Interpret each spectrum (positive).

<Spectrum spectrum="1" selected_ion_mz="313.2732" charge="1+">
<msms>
<peak mz="313.2734" int="100" assignment="C19H37O3+ (precursor)"/>
<peak mz="257.2473" int="9" assignment="C16H33O2+ (loss of C3H4O)"/>
<peak mz="239.2368" int="4" assignment="C16H31O+ (loss of C3H6O2)"/>
<peak mz="137.1324" int="2" assignment="C10H17+"/>
<peak mz="123.1169" int="6" assignment="C9H15+"/>
<peak mz="111.1171" int="2" assignment="C8H15+"/>
<peak mz="109.1015" int="14" assignment="C8H13+"/>
<peak mz="103.0757" int="4" assignment="C5H11O2+"/>
<peak mz="97.1016" int="8" assignment="C7H13+"/>
<peak mz="95.0860" int="29" assignment="C7H11+"/>
<peak mz="89.0602" int="4"/>
<peak mz="85.1017" int="21" assignment="C6H13+"/>
<peak mz="83.0861" int="14" assignment="C6H11+"/>
<peak mz="81.0704" int="17" assignment="C6H9+"/>
</msms>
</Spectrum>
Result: Ion formula C19H37O3+; adduct and structure open. Likely class: Glycerolipids. Retention 10.5 min.

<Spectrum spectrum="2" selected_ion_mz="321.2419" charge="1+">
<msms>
<peak mz="321.2429" int="71" assignment="C20H33O3+ (precursor)"/>
<peak mz="289.2161" int="51" assignment="C19H29O2+ (loss of CH4O)"/>
<peak mz="261.2211" int="11" assignment="C18H29O+ (loss of C2H4O2)"/>
<peak mz="177.1274" int="8" assignment="C12H17O+"/>
<peak mz="165.1274" int="100" assignment="C11H17O+"/>
<peak mz="151.1116" int="9" assignment="C10H15O+"/>
<peak mz="137.0961" int="7" assignment="C9H13O+"/>
<peak mz="119.0857" int="9" assignment="C9H11+"/>
<peak mz="109.0651" int="16" assignment="C7H9O+"/>
<peak mz="107.0859" int="8" assignment="C8H11+"/>
<peak mz="105.0703" int="7" assignment="C8H9+"/>
<peak mz="95.0860" int="12" assignment="C7H11+"/>
<peak mz="93.0703" int="7" assignment="C7H9+"/>
<peak mz="81.0704" int="9" assignment="C6H9+"/>
</msms>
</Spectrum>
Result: Ion formula C20H33O3+; adduct and structure open. Retention 10.7 min.

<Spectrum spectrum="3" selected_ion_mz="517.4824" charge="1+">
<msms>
<peak mz="463.4505" int="11" assignment="C31H59O2+ (loss of 3 H2O)"/>
<peak mz="445.4401" int="24" assignment="C31H57O+ (loss of H8O4)"/>
<peak mz="427.4297" int="14" assignment="C31H55+ (loss of H10O5)"/>
<peak mz="149.1324" int="11" assignment="C11H17+"/>
<peak mz="137.1325" int="15" assignment="C10H17+"/>
<peak mz="135.1169" int="20" assignment="C10H15+"/>
<peak mz="123.1169" int="34" assignment="C9H15+"/>
<peak mz="121.1013" int="25" assignment="C9H13+"/>
<peak mz="111.1171" int="17" assignment="C8H15+"/>
<peak mz="109.1014" int="63" assignment="C8H13+"/>
<peak mz="97.1016" int="36" assignment="C7H13+"/>
<peak mz="95.0860" int="100" assignment="C7H11+"/>
<peak mz="83.0861" int="32" assignment="C6H11+"/>
<peak mz="81.0705" int="81" assignment="C6H9+"/>
</msms>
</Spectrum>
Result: Likely formula C31H64O5 ([M+H]+, ion C31H65O5+). Likely class: Fatty Acyls. Retention 10.8 min.

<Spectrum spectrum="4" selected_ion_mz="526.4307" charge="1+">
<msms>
<peak mz="508.3988" int="5"/>
<peak mz="327.2016" int="42" assignment="C14H31O8+"/>
<peak mz="236.2377" int="8" assignment="C16H30N+"/>
<peak mz="236.1491" int="21" assignment="C10H22NO5+"/>
<peak mz="177.1122" int="15"/>
<peak mz="133.0860" int="76"/>
<peak mz="109.1014" int="6" assignment="C8H13+"/>
<peak mz="95.0861" int="9" assignment="C7H11+"/>
<peak mz="89.0603" int="100"/>
<peak mz="83.0862" int="4" assignment="C6H11+"/>
<peak mz="81.0706" int="9" assignment="C6H9+"/>
</msms>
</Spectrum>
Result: Ion formula C27H60NO8+; adduct and structure open. Likely class: Organooxygen compounds. Retention 11.0 min.

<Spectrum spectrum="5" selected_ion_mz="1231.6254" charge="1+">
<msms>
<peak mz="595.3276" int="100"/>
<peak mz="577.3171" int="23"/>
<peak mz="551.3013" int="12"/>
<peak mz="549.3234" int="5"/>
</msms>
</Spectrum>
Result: No confident match or formula. Retention 11.0 min.

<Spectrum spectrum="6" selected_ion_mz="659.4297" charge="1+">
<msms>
<peak mz="171.1168" int="10" assignment="C13H15+"/>
<peak mz="157.1012" int="12" assignment="C12H13+"/>
<peak mz="149.0962" int="10" assignment="C10H13O+"/>
<peak mz="147.0805" int="8" assignment="C10H11O+"/>
<peak mz="145.1011" int="12" assignment="C11H13+"/>
<peak mz="143.0856" int="7" assignment="C11H11+"/>
<peak mz="135.0805" int="8" assignment="C9H11O+"/>
<peak mz="133.1012" int="10" assignment="C10H13+"/>
<peak mz="131.0857" int="7" assignment="C10H11+"/>
<peak mz="121.1013" int="10" assignment="C9H13+"/>
<peak mz="119.0858" int="16" assignment="C9H11+"/>
<peak mz="109.1015" int="100" assignment="C8H13+"/>
<peak mz="107.0859" int="10" assignment="C8H11+"/>
<peak mz="105.0703" int="8" assignment="C8H9+"/>
</msms>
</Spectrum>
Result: Neutral formula C42H58O6 ([M+H]+); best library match Fucoxanthin, SMILES C(C)(=CC=CC(C)=CC=CC=C(C)C=CC=C(C)C=C=C1C(C)(C)CC(OC(C)=O)CC1(C)O)C(=O)CC12OC1(C)CC(O)CC2(C)C. Class: Lipids and lipid-like molecules / Prenol lipids. Retention 11.2 min.

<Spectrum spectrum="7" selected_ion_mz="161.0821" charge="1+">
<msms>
<peak mz="161.0822" int="100" assignment="C8H9N4+ (precursor)"/>
<peak mz="138.0662" int="9"/>
<peak mz="134.0715" int="13" assignment="C7H8N3+ (loss of HCN)"/>
<peak mz="121.0637" int="81" assignment="C6H7N3+•"/>
<peak mz="120.0559" int="54" assignment="C6H6N3+ (loss of C2H3N)"/>
<peak mz="119.0605" int="4" assignment="C7H7N2+ (loss of CH2N2)"/>
<peak mz="107.0609" int="4" assignment="C6H7N2+ (loss of C2H2N2)"/>
<peak mz="96.0449" int="3"/>
<peak mz="93.0452" int="19" assignment="C5H5N2+ (loss of C3H4N2)"/>
<peak mz="79.0296" int="13" assignment="C4H3N2+ (loss of C4H6N2)"/>
</msms>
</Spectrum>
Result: Ion formula C8H9N4+; adduct and structure open. Retention 11.6 min.

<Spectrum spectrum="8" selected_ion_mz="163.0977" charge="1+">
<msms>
<peak mz="163.0977" int="87" assignment="C8H11N4+ (precursor)"/>
<peak mz="140.0818" int="10"/>
<peak mz="136.0869" int="46" assignment="C7H10N3+ (loss of HCN)"/>
<peak mz="123.0793" int="11" assignment="C6H9N3+•"/>
<peak mz="122.0715" int="100" assignment="C6H8N3+ (loss of C2H3N)"/>
<peak mz="121.0762" int="5" assignment="C7H9N2+ (loss of CH2N2)"/>
<peak mz="97.0764" int="20" assignment="C5H9N2+ (loss of C3H2N2)"/>
<peak mz="95.0608" int="13" assignment="C5H7N2+ (loss of C3H4N2)"/>
<peak mz="82.0531" int="12"/>
<peak mz="81.0453" int="33" assignment="C4H5N2+ (loss of C4H6N2)"/>
</msms>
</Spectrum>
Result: Ion formula C8H11N4+; adduct and structure open. Retention 11.8 min.

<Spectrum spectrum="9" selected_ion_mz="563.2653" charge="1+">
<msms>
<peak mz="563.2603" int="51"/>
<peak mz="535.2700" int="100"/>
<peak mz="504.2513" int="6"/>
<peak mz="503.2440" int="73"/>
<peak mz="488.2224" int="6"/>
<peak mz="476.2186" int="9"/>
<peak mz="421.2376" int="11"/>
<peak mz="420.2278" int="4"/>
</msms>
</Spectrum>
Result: Not annotated. Retention 11.9 min.

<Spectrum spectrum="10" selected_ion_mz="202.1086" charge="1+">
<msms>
<peak mz="202.1087" int="38" assignment="C10H12N5+ (precursor)"/>
<peak mz="179.0927" int="19"/>
<peak mz="175.0979" int="4" assignment="C9H11N4+ (loss of HCN)"/>
<peak mz="161.0821" int="100" assignment="C8H9N4+ (loss of C2H3N)"/>
<peak mz="134.0714" int="6" assignment="C7H8N3+ (loss of C3H4N2)"/>
<peak mz="121.0638" int="7"/>
<peak mz="120.0558" int="19" assignment="C6H6N3+ (loss of C4H6N2)"/>
<peak mz="93.0452" int="11" assignment="C5H5N2+"/>
<peak mz="79.0296" int="10" assignment="C4H3N2+"/>
</msms>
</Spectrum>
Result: Ion formula C10H12N5+; adduct and structure open. Retention 11.9 min.

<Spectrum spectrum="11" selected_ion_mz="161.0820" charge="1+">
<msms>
<peak mz="161.0822" int="100" assignment="C8H9N4+ (precursor)"/>
<peak mz="138.0662" int="8"/>
<peak mz="134.0714" int="12" assignment="C7H8N3+ (loss of HCN)"/>
<peak mz="121.0637" int="80" assignment="C6H7N3+•"/>
<peak mz="120.0559" int="49" assignment="C6H6N3+ (loss of C2H3N)"/>
<peak mz="107.0608" int="4" assignment="C6H7N2+ (loss of C2H2N2)"/>
<peak mz="96.0448" int="4"/>
<peak mz="93.0452" int="18" assignment="C5H5N2+ (loss of C3H4N2)"/>
<peak mz="79.0297" int="11" assignment="C4H3N2+ (loss of C4H6N2)"/>
</msms>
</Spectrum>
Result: Ion formula C8H9N4+; adduct and structure open. Retention 12.1 min.

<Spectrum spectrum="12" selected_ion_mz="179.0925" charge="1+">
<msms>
<peak mz="179.0939" int="18" assignment="C8H11N4O+ (precursor)"/>
<peak mz="161.0823" int="5" assignment="C8H9N4+ (loss of H2O)"/>
<peak mz="138.1025" int="5"/>
<peak mz="137.0822" int="100" assignment="C6H9N4+ (loss of C2H2O)"/>
<peak mz="120.0558" int="5" assignment="C6H6N3+ (loss of C2H5NO)"/>
<peak mz="110.0715" int="5" assignment="C5H8N3+ (loss of C3H3NO)"/>
<peak mz="96.0561" int="5" assignment="C4H6N3+ (loss of C4H5NO)"/>
<peak mz="95.0608" int="29" assignment="C5H7N2+ (loss of C3H4N2O)"/>
</msms>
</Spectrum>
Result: Ion formula C8H11N4O+; adduct and structure open. Retention 12.1 min.

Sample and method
Source given for the study: environmental samples
Mass spectrometer: Q Exactive
Preparation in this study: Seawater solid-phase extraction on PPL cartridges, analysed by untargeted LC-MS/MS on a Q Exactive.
This injection: material: coastal sea water DOM; extract: PPL solid-phase extraction
Dataset: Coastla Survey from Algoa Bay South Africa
